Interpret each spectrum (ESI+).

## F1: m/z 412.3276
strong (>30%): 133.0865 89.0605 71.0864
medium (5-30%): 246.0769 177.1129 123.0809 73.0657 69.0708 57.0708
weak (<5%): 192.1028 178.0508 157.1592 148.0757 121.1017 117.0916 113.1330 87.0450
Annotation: C20H46NO7+; most likely C20H42O7 as [M+NH4]+. No structure assigned. Class: Organooxygen compounds. Confidence 0.98. RT = 1054 s.
Possible structures for C20H42O7 [M+NH4]+ (probability): CCCCCCCCOCCOCCOCCOCCOCCOCCO 0.30; CCCCC(CC)COCCOCCOCCOCCOCCOCCO 0.04; none of these 0.66

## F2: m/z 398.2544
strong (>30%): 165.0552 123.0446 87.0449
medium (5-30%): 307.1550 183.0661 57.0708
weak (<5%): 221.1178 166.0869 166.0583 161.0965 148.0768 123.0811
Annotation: Fragment formulas: 183.0661 C9H11O4+, 165.0552 C9H9O3+, 123.0811 C8H11O+, 123.0446 C7H7O2+, 87.0449 C4H7O2+, 57.0708 C4H9+. C21H36NO6+; most likely C21H32O6 as [M+NH4]+. No structure assigned. Confidence 0.93. RT = 1059 s

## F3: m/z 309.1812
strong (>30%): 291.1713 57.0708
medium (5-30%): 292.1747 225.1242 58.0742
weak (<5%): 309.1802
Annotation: C16H25N2O4+; most likely C16H24N2O4 as [M+H]+. No structure assigned. Confidence 0.78. RT = 1072 s

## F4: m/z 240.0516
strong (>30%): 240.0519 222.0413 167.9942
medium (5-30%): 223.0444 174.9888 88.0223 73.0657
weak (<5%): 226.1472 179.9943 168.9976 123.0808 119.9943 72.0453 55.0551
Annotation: C11H14NOS2+; most likely C11H13NOS2 as [M+H]+. No structure assigned. Class: Benzothiazoles. Confidence 0.99. RT = 1079 s.
Possible structures for C11H13NOS2 [M+H]+ (probability): 3-(1,3-benzothiazol-2-ylsulfanyl)butan-2-ol, CC(O)C(C)Sc1nc2ccccc2s1 0.23; 1-(1,3-benzothiazol-2-ylsulfanyl)butan-2-ol, CCC(O)CSc1nc2ccccc2s1 0.16; 4-(1,3-benzothiazol-2-ylsulfanyl)butan-2-ol, CC(O)CCSc1nc2ccccc2s1 0.05; none of these 0.56

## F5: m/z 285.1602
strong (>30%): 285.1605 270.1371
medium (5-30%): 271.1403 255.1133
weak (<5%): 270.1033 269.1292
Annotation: C17H21N2O2+; most likely C17H20N2O2 as [M+H]+. No structure assigned. Confidence 0.75. RT = 1087 s

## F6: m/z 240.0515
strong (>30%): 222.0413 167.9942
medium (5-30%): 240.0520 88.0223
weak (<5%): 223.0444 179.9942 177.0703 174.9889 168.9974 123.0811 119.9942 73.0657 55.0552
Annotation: C11H14NOS2+; most likely C11H13NOS2 as [M+H]+. No structure assigned. Class: Benzothiazoles. Confidence 0.99. RT = 1105 s.
Possible structures for C11H13NOS2 [M+H]+ (probability): 3-(1,3-benzothiazol-2-ylsulfanyl)butan-2-ol, CC(O)C(C)Sc1nc2ccccc2s1 0.23; 1-(1,3-benzothiazol-2-ylsulfanyl)butan-2-ol, CCC(O)CSc1nc2ccccc2s1 0.16; 4-(1,3-benzothiazol-2-ylsulfanyl)butan-2-ol, CC(O)CCSc1nc2ccccc2s1 0.05; none of these 0.56

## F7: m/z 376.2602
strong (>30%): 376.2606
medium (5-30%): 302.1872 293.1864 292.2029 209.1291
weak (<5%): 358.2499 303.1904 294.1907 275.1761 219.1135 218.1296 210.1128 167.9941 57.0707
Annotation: The ion is C21H34N3O3+. Confidence 0.93. RT = 1134 s

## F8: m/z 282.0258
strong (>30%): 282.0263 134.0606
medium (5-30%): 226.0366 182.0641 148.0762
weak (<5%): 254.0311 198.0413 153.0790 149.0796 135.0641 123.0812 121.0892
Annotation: Assigned ions: 226.0366 C10H12NOS2+, 182.0641 C9H12NOS+, 148.0762 C9H10NO+, 134.0606 C8H8NO+. Formula C12H11NO3S2 ([M+H]+), rings plus double bonds: 8. No structure assigned. RT = 1164 s

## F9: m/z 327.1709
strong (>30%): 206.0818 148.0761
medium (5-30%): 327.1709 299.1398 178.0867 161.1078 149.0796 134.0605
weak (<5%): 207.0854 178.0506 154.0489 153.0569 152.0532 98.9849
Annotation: Assigned ions: 299.1398 C17H19N2O3+, 206.0818 C11H12NO3+, 178.0867 C10H12NO2+, 161.1078 C10H13N2+, 148.0761 C9H10NO+, 134.0605 C8H8NO+. C19H23N2O3+; most likely C19H22N2O3 as [M+H]+. No structure assigned. Confidence 0.99. RT = 1199 s

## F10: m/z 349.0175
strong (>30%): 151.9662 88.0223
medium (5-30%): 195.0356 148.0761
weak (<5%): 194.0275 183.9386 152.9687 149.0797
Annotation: Unknown. RT = 1205 s

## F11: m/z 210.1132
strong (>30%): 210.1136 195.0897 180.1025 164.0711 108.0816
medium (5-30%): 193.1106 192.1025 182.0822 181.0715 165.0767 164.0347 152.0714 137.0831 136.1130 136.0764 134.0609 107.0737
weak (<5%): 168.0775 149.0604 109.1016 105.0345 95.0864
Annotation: Fragment formulas: 182.0822 C9H12NO3+, 180.1025 C10H14NO2+, 164.0711 C9H10NO2+, 108.0816 C7H10N+. C11H16NO3+; most likely C11H15NO3 as [M+H]+. No structure assigned. Confidence 0.84. RT = 1211 s

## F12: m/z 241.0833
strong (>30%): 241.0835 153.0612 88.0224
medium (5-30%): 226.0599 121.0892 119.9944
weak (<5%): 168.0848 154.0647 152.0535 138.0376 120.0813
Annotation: Assigned ions: 119.9944 C3H6NS2+, 88.0224 C3H6NS+. C11H17N2S2+; most likely C11H16N2S2 as [M+H]+. No structure assigned. Class: Organonitrogen compounds. Confidence 0.95. RT = 1214 s.
Possible structures for C11H16N2S2 [M+H]+ (probability): CN(C)C(=S)Sc1ccc(N(C)C)cc1 (in silico) 0.21; none of these 0.79

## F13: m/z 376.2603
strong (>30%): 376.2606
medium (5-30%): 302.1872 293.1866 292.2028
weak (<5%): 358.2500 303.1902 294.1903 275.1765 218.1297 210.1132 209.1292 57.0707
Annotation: The ion is C21H34N3O3+. Class: Benzene and substituted derivatives. Confidence 0.93. RT = 1215 s

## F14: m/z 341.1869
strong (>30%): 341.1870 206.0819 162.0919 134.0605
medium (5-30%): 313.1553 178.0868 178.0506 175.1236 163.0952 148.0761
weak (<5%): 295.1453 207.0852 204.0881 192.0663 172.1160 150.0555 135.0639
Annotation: Fragments: 206.0819 C11H12NO3+, 162.0919 C10H12NO+, 148.0761 C9H10NO+, 134.0605 C8H8NO+. C20H25N2O3+; most likely C20H24N2O3 as [M+H]+. No structure assigned. Confidence 0.93. RT = 1243 s

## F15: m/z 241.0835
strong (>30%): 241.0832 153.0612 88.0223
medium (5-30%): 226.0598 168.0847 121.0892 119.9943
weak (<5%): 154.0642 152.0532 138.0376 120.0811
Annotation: C11H17N2S2+; most likely C11H16N2S2 as [M+H]+. No structure assigned. Class: Organonitrogen compounds. Confidence 0.95. RT = 1250 s.
Possible structures for C11H16N2S2 [M+H]+ (probability): CN(C)C(=S)Sc1ccc(N(C)C)cc1 (in silico) 0.21; none of these 0.79

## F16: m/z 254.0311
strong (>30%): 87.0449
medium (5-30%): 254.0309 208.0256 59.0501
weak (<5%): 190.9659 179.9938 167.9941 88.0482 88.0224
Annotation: Assigned ions: 208.0256 C10H10NS2+, 87.0449 C4H7O2+, 59.0501 C3H7O+. C11H12NO2S2+; most likely C11H11NO2S2 as [M+H]+. No structure assigned. Class: Benzothiazoles. Confidence 0.97. RT = 1259 s.
Possible structures for C11H11NO2S2 [M+H]+ (probability): 4-(1,3-benzothiazol-2-ylsulfanyl)butanoic acid, O=C(O)CCCSc1nc2ccccc2s1 0.08; O=COCCCSc1nc2ccccc2s1 (in silico) 0.04; none of these 0.88

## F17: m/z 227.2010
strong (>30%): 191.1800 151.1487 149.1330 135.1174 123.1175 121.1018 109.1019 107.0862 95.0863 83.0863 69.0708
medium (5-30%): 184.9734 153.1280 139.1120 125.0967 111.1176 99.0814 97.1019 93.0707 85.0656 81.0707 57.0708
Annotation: C14H27O2+; most likely C14H26O2 as [M+H]+. No structure assigned. Confidence 0.95. RT = 1290 s

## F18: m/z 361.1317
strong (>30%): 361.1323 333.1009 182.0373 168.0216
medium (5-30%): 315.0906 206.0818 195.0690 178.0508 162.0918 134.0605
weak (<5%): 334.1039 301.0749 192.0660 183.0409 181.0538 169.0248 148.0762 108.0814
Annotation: Main product ions: 333.1009 C17H18ClN2O3+, 182.0373 C9H9ClNO+, 168.0216 C8H7ClNO+. C19H22ClN2O3+; most likely C19H21ClN2O3 as [M+H]+. No structure assigned. Class: Benzene and substituted derivatives. Confidence 0.93. RT = 1306 s.
Possible structures for C19H21ClN2O3 [M+H]+ (probability): CCOC(=O)c1ccc(N(C)C(=O)c2ccc(N(C)C)c(Cl)c2)cc1 (in silico) 0.16; none of these 0.84

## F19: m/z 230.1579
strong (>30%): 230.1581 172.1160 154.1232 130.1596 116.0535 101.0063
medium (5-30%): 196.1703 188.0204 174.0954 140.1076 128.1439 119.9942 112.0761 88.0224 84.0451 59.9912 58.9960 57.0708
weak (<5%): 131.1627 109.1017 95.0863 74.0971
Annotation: C12H24NOS+; most likely C12H23NOS as [M+H]+. No structure assigned. Confidence 0.99. RT = 1323 s.
Possible structures for C12H23NOS [M+H]+ (probability): CCCCN(CCCC)C(=S)CC(C)=O (in silico) 0.19; none of these 0.81

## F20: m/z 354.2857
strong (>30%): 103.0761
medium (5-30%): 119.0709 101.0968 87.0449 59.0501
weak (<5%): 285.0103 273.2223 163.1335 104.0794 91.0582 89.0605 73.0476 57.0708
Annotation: C17H40NO6+; most likely C17H36O6 as [M+NH4]+. No structure assigned. Class: Organooxygen compounds. Confidence 0.94. RT = 1326 s.
Possible structures for C17H36O6 [M+NH4]+ (probability): CCCCOCCOCCOCOCCOCCOCCCC 0.24; none of these 0.76

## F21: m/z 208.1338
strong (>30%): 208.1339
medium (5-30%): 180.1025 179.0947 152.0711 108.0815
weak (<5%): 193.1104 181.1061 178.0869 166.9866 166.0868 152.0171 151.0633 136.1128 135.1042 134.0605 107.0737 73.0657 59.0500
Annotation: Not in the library, but it fragments like m-Cumenyl methylcarbamate (CNC(=O)Oc1cccc(C(C)C)c1) offset by +14.0157 = +CH2. Ion C12H18NO2+, neutral C12H17NO2. The formula is firmer than the structure. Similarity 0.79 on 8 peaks. RT = 1334 s

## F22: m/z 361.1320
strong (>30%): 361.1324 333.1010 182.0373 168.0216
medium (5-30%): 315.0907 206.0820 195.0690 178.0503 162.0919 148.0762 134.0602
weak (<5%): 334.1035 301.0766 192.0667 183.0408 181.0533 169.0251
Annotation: C19H22ClN2O3+; most likely C19H21ClN2O3 as [M+H]+. No structure assigned. Class: Benzene and substituted derivatives. Confidence 0.93. RT = 1337 s.
Possible structures for C19H21ClN2O3 [M+H]+ (probability): CCOC(=O)c1ccc(N(C)C(=O)c2ccc(N(C)C)c(Cl)c2)cc1 (in silico) 0.16; none of these 0.84

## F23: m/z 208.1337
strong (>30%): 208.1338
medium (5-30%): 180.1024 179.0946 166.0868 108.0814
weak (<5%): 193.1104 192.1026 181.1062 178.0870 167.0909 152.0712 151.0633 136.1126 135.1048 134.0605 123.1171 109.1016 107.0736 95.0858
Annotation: Main product ions: 180.1024 C10H14NO2+, 178.0870 C10H12NO2+, 166.0868 C9H12NO2+, 152.0712 C8H10NO2+, 136.1126 C9H14N+, 108.0814 C7H10N+. The ion is C12H18NO2+. Class: Benzene and substituted derivatives. Confidence 0.99. RT = 1358 s

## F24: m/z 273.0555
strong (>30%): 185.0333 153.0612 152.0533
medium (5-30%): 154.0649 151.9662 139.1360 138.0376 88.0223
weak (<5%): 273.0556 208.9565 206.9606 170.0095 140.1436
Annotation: C11H17N2S3+; most likely C11H16N2S3 as [M+H]+. No structure assigned. Confidence 0.92. RT = 1371 s.
Possible structures for C11H16N2S3 [M+H]+ (probability): CN(C)C(=S)SSc1ccc(N(C)C)cc1 (in silico) 0.22; none of these 0.78

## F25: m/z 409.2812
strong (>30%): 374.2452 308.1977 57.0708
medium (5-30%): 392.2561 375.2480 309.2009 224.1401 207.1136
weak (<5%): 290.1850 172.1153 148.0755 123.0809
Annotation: Fragment formulas: 392.2561 C21H34N3O4+, 374.2452 C21H32N3O3+, 308.1977 C16H26N3O3+, 57.0708 C4H9+. Tentative composition C21H37N4O4+. Confidence 0.57. RT = 1383 s

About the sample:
Source given for the study: environmental samples
Method: hydroxyl derivatization
Study: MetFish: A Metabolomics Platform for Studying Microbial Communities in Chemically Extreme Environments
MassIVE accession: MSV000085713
